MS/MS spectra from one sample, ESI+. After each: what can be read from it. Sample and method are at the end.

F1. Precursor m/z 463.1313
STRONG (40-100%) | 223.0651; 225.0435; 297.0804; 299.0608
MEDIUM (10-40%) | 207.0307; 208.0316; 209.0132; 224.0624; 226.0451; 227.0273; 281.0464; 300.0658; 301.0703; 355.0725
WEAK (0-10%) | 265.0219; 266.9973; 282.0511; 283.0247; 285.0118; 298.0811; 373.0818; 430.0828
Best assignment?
The ion is C23H22F3N2O3S+. (p = 0.92). Retention 6.8 min.
Peaks: 355.0725 C16H14F3N2O2S+; 301.0703 C14H15F2O3S+; 297.0804 C20H10FN2+; 223.0651 C11H13NO2S+•

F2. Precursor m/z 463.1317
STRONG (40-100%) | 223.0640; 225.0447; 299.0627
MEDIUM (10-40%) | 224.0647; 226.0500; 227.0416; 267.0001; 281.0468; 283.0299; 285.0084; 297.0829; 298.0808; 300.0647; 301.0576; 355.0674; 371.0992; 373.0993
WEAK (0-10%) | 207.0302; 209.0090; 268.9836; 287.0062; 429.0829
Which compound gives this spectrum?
The ion is C23H22F3N2O3S+. (p = 0.92). Retention 6.8 min.
Peaks: 373.0993 C19H18FN2O3S+ (C4H4F2 lost); 355.0674 C19H10F3N2O2+; 301.0576 C16H8F3N2O+; 207.0302 C5H10F3O3S+

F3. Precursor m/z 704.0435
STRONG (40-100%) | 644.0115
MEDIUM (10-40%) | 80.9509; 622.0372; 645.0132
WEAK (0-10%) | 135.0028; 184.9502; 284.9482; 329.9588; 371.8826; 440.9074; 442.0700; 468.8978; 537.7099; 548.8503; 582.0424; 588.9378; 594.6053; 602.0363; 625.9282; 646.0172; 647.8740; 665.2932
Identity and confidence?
Formula only (level 4): C19H21ClF3N3O20, [M+H]+. Retention 1.8 min.
Peaks: 644.0115 C18H18ClF3NO19+ (CH4N2O lost); 135.0028 C2H3N2O5+

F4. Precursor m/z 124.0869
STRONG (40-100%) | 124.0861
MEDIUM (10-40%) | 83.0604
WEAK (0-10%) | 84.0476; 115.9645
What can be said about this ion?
The ion is C6H10N3+. (p = 0.99). Retention 8.1 min.
Peaks: 124.0861 C6H10N3+ (precursor); 83.0604 C4H7N2+ (C2H3N lost)

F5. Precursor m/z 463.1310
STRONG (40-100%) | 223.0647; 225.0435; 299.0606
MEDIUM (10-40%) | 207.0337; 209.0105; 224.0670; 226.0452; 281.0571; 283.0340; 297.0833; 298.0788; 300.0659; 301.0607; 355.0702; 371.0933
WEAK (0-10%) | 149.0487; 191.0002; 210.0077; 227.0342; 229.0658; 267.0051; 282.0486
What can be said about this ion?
The ion is C23H22F3N2O3S+. (p = 0.92). Retention 6.8 min.
Peaks: 371.0933 C18H18F3O3S+ (C5H4N2 lost); 299.0606 C16H13NO3S+•; 207.0337 C10H9NO2S+•

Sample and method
Sample metadata: blank or medium control
